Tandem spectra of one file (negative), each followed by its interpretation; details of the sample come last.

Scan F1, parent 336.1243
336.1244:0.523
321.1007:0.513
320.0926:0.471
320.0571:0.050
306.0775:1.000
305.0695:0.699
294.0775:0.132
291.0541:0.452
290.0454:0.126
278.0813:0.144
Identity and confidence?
Likely formula C20H19NO4 ([M-H]-, ion C20H18NO4-). Confidence 0.99. Collision energy 27.5.
Peaks:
- 336.1244: C20H18NO4- (precursor)
- 321.1007: C19H15NO4-•
- 320.0926: C19H14NO4- loss of CH4
- 306.0775: C18H12NO4- loss of C2H6
- 294.0775: C17H12NO4- loss of C3H6

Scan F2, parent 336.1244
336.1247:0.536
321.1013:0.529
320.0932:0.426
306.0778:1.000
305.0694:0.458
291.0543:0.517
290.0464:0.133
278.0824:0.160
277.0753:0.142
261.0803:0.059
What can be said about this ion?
Likely formula C20H19NO4 ([M-H]-, ion C20H18NO4-). Confidence 0.99. Collision energy 27.5.
Peaks:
- 336.1247: C20H18NO4- (precursor)
- 321.1013: C19H15NO4-•
- 320.0932: C19H14NO4- loss of CH4
- 306.0778: C18H12NO4- loss of C2H6
- 278.0824: C17H12NO3- loss of C3H6O
- 277.0753: C17H11NO3-•

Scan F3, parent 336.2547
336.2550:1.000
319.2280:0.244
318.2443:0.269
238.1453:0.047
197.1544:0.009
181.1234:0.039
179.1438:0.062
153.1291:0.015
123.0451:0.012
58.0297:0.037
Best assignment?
Likely formula C20H35NO3 ([M-H]-, ion C20H34NO3-). Confidence 0.98. Collision energy 27.5.
Peaks:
- 336.2550: C20H34NO3- (precursor)
- 319.2280: C20H31O3- loss of NH3
- 318.2443: C20H32NO2- loss of H2O
- 238.1453: C13H20NO3- loss of C7H14
- 181.1234: C11H17O2-
- 179.1438: C12H19O-
- 153.1291: C10H17O-
- 123.0451: C7H7O2-
- 58.0297: C2H4NO-
Possible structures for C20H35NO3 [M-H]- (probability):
- CCCCCC(O)C=CC1CCC(=O)C1CCCCCCC(N)=O (7%)
- CCCCCCC=C(O)C1CCC(=O)C1CCCCCCC(N)=O (in silico) (7%)
- CCCCCC=CC=C1CCC(NO)C1CCCCCCC(=O)O (6%)
- CCCCCCC=CC1CCC(=O)C1CCCCCCC(=O)NO (4%)
- not listed (76%)

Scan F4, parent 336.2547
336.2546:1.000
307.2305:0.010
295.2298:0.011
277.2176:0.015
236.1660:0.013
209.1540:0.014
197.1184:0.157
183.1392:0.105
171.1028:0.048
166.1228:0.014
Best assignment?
Tentative composition C20H34NO3-. Confidence 0.69. Collision energy 27.5.
Peaks:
- 336.2546: C20H34NO3- (precursor)
- 277.2176: C18H29O2- loss of C2H5NO
- 236.1660: C14H22NO2-
- 209.1540: C13H21O2-
- 197.1184: C11H17O3-
- 183.1392: C11H19O2-
- 171.1028: C9H15O3-

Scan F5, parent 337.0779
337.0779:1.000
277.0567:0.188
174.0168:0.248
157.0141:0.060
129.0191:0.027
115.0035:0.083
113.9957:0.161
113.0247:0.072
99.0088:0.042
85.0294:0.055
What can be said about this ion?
Level 3: C12H18O11 | [M-H]- | ascorbyl glucoside or isomer | O=C1OC(C(O)CO)C(O)=C1OC1OC(CO)C(O)C(O)C1O. Class: Fatty Acyls. Collision energy 27.5.
Peaks:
- 337.0779: C12H17O11- (precursor)
- 277.0567: C10H13O9- loss of C2H4O2
- 174.0168: C6H6O6-•
- 157.0141: C6H5O5-
- 129.0191: C5H5O4-
- 115.0035: C4H3O4-
- 113.9957: C4H2O4-•
- 113.0247: C5H5O3-
- 99.0088: C4H3O3-
- 85.0294: C4H5O2-

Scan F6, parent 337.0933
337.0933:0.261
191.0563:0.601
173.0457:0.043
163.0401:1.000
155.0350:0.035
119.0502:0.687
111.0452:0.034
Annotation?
[M-H]- of 1,3,4-trihydroxy-5-[(E)-3-(4-hydroxyphenyl)prop-2-enoyl]oxycyclohexane-1-carboxylic acid (C16H18O8); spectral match. O=C(C=Cc1ccc(O)cc1)OC1CC(O)(C(=O)O)CC(O)C1O. Belongs to Organic oxygen compounds > Organooxygen compounds. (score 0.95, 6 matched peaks). Collision energy 27.5.
Peaks:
- 337.0933: C16H17O8- (precursor)
- 191.0563: C7H11O6- quinate
- 173.0457: C7H9O5-
- 163.0401: C9H7O3- coumarate
- 155.0350: C7H7O4-
- 119.0502: C8H7O-
- 111.0452: C6H7O2-

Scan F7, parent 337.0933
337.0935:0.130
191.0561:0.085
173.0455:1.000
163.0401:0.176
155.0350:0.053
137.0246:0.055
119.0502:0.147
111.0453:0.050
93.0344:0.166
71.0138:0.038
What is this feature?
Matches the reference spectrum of 4-P-Coumaroylquinic acid. Formula C16H18O8, ion [M-H]-, structure O=C(C=Cc1ccc(O)cc1)OC1C(O)CC(O)(C(=O)O)CC1O. Compound class: Organic oxygen compounds > Organooxygen compounds. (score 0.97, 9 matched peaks). Collision energy 27.5.
Peaks:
- 337.0935: C16H17O8- (precursor)
- 191.0561: C7H11O6- quinate
- 173.0455: C7H9O5-
- 163.0401: C9H7O3- coumarate
- 155.0350: C7H7O4-
- 137.0246: C7H5O3-
- 119.0502: C8H7O-
- 111.0453: C6H7O2-
- 93.0344: C6H5O-
- 71.0138: C3H3O2-

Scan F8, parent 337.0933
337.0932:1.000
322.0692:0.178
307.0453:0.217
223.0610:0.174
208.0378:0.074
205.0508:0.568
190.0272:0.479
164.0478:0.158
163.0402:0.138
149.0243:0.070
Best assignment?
Likely formula C16H18O8 ([M-H]-, ion C16H17O8-). Class: Cinnamic acids and derivatives. Confidence 0.99. Collision energy 27.5.
Peaks:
- 337.0932: C16H17O8- (precursor)
- 322.0692: C15H14O8-•
- 307.0453: C14H11O8- loss of C2H6
- 223.0610: C11H11O5-
- 208.0378: C10H8O5-•
- 205.0508: C11H9O4-
- 190.0272: C10H6O4-•
- 164.0478: C9H8O3-•
- 163.0402: C9H7O3-
- 149.0243: C8H5O3-
Possible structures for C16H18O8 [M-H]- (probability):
- COc1cc(C=CC(=O)OCC2OC(=O)CC2O)cc(OC)c1O (in silico) (13%)
- COc1cc(C=CC(=O)OC2CC(=O)OC2CO)cc(OC)c1O (in silico) (4%)
- not listed (83%)

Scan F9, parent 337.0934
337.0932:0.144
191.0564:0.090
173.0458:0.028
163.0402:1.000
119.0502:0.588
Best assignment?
C16H18O8, seen as [M-H]-. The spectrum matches 1,3,4-trihydroxy-5-[(E)-3-(4-hydroxyphenyl)prop-2-enoyl]oxycyclohexane-1-carboxylic acid, O=C(C=Cc1ccc(O)cc1)OC1CC(O)(C(=O)O)CC(O)C1O (MSI level 2). (Organooxygen compounds). Collision energy 27.5.
Peaks:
- 337.0932: C16H17O8- (precursor)
- 191.0564: C7H11O6- quinate
- 173.0458: C7H9O5-
- 163.0402: C9H7O3- coumarate
- 119.0502: C8H7O-

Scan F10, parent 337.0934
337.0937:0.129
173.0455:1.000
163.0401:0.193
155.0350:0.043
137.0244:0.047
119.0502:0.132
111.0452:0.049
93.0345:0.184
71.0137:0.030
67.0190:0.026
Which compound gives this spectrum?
C16H18O8, seen as [M-H]-. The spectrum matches 4-P-Coumaroylquinic acid, O=C(C=Cc1ccc(O)cc1)OC1C(O)CC(O)(C(=O)O)CC1O (MSI level 2). Belongs to Organic oxygen compounds > Organooxygen compounds. Collision energy 27.5.
Peaks:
- 337.0937: C16H17O8- (precursor)
- 173.0455: C7H9O5-
- 163.0401: C9H7O3- coumarate
- 155.0350: C7H7O4-
- 137.0244: C7H5O3-
- 119.0502: C8H7O-
- 111.0452: C6H7O2-
- 93.0345: C6H5O-
- 71.0137: C3H3O2-
- 67.0190: C4H3O-

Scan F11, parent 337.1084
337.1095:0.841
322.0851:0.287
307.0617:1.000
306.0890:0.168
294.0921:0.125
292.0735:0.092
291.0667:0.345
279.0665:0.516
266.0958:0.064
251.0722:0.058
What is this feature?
Likely formula C20H18O5 ([M-H]-, ion C20H17O5-). Confidence 0.99. Collision energy 27.5.
Peaks:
- 337.1095: C20H17O5- (precursor)
- 322.0851: C19H14O5-•
- 307.0617: C18H11O5- loss of C2H6
- 306.0890: C19H14O4-•
- 291.0667: C18H11O4- loss of C2H6O
- 279.0665: C17H11O4- loss of C3H6O
- 251.0722: C16H11O3- loss of C4H6O2

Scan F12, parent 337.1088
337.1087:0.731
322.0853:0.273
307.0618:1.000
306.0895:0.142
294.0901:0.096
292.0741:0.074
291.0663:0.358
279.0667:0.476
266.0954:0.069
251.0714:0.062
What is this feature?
Likely formula C20H18O5 ([M-H]-, ion C20H17O5-). Confidence 0.98. Collision energy 27.5.
Peaks:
- 337.1087: C20H17O5- (precursor)
- 322.0853: C19H14O5-•
- 307.0618: C18H11O5- loss of C2H6
- 306.0895: C19H14O4-•
- 291.0663: C18H11O4- loss of C2H6O
- 279.0667: C17H11O4- loss of C3H6O
- 251.0714: C16H11O3- loss of C4H6O2

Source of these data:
Source given for the study: Coptis chinensis
MS platform: Q Exactive
Project: Reference metabolome of Coptis chinensis, several tissues, redundant spectra removed
